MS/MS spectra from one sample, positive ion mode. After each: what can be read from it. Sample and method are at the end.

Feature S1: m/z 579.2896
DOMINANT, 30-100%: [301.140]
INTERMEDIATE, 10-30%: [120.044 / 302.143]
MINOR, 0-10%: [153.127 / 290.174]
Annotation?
Composition C32H44NaO8+; not identified further. Elutes at 754 s.
Peak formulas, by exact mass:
- 301.140: C16H22NaO4+

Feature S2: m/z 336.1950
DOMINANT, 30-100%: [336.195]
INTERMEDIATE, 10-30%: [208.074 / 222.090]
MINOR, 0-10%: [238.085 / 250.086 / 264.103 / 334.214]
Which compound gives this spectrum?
Composition C22H26NO2+; not identified further. Elutes at 754 s.
Peak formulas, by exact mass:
- 208.074: C14H10NO+
- 222.090: C15H12NO+
- 238.085: C15H12NO2+ (C7H14 lost)
- 336.195: precursor

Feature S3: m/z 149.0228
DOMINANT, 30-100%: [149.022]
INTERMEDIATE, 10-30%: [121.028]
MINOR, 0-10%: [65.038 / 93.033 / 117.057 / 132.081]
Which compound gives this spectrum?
Composition C8H5O3+; not identified further. Elutes at 764 s.
Peak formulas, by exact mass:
- 65.038: C5H5+ (C3O3 lost)
- 93.033: C6H5O+ (C2O2 lost)
- 121.028: C7H5O2+ (CO lost)
- 149.022: precursor

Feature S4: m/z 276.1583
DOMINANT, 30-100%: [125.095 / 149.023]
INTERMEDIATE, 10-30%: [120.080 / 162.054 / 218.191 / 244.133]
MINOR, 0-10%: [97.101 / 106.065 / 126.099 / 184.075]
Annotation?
Ion C16H22NO3+, likely [M+H]+ of C16H21NO3; structure open. Elutes at 779 s.
Possible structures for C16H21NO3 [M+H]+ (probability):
- 0.30 COC(=O)c1ccccc1NC(=O)C1C(C)(C)C1(C)C
- 0.05 COC(=O)c1cccc(NC(=O)C2C(C)(C)C2(C)C)c1
- 0.65 something else
Peak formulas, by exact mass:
- 97.101: C7H13+
- 106.065: C7H8N+
- 120.080: C8H10N+
- 125.095: C8H13O+
- 149.023: C8H5O3+
- 162.054: C9H8NO2+
- 244.133: C15H18NO2+ (CH4O lost)

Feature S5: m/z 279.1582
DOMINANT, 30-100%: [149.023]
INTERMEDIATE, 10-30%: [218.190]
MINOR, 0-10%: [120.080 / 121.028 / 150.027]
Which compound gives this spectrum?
Ion C16H23O4+, likely [M+H]+ of C16H22O4; structure open. Class: Benzene and substituted derivatives. Elutes at 782 s.
Possible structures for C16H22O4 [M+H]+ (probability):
- 0.29 Dibutyl phthalate, CCCCOC(=O)c1ccccc1C(=O)OCCCC
- 0.08 Octyl hydrogen phthalate, CCCCCCCCOC(=O)c1ccccc1C(=O)O
- 0.07 Diisobutyl phthalate, CC(C)COC(=O)c1ccccc1C(=O)OCC(C)C
- 0.06 2-O-butan-2-yl 1-O-butyl benzene-1,2-dicarboxylate, CCCCOC(=O)c1ccccc1C(=O)OC(C)CC
- 0.04 Butyl isobutyl phthalate, CCCCOC(=O)c1ccccc1C(=O)OCC(C)C
- 0.46 something else
Peak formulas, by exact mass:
- 121.028: C7H5O2+
- 149.023: C8H5O3+

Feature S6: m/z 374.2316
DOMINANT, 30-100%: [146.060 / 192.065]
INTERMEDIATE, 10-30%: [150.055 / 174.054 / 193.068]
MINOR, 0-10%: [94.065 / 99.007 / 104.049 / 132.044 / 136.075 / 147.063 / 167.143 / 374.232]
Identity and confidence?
Tentative composition C22H32NO4+. This ion alone may not settle the call. Elutes at 786 s.
Peak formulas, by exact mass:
- 94.065: C6H8N+
- 99.007: C4H3O3+
- 104.049: C7H6N+
- 132.044: C8H6NO+
- 136.075: C8H10NO+
- 146.060: C9H8NO+
- 150.055: C8H8NO2+
- 167.143: C11H19O+
- 174.054: C10H8NO2+
- 192.065: C10H10NO3+
- 374.232: precursor

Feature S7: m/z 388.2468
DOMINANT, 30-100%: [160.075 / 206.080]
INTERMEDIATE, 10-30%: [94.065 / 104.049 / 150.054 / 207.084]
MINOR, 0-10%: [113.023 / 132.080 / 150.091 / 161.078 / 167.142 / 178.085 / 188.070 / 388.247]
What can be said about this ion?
Tentative composition C23H34NO4+. This ion alone may not settle the call. Elutes at 833 s.
Peak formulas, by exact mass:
- 94.065: C6H8N+
- 104.049: C7H6N+
- 113.023: C5H5O3+
- 132.080: C9H10N+
- 150.054: C8H8NO2+
- 150.091: C9H12NO+
- 160.075: C10H10NO+
- 178.085: C10H12NO2+
- 188.070: C11H10NO2+
- 206.080: C11H12NO3+
- 388.247: precursor

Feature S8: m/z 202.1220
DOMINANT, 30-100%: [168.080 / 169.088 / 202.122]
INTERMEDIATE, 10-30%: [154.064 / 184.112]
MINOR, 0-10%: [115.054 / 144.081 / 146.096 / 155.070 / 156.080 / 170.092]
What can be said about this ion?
Ion C13H16NO+, likely [M+H]+ of C13H15NO; structure open. Elutes at 842 s.
Peak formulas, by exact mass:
- 115.054: C9H7+ (C4H9NO lost)
- 144.081: C10H10N+ (C3H6O lost)
- 146.096: C10H12N+ (C3H4O lost)
- 154.064: C11H8N+ (C2H8O lost)
- 156.080: C11H10N+ (C2H6O lost)
- 168.080: C12H10N+ (CH6O lost)
- 169.088: C12H11N+•
- 184.112: C13H14N+ (H2O lost)
- 202.122: precursor

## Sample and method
Organism or sample type: Burkholderia thailandensis
Instrument: impact II
Preparation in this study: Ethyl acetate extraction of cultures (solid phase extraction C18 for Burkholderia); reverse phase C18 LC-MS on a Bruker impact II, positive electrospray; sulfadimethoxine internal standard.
Sample: material: bacterial culture extract
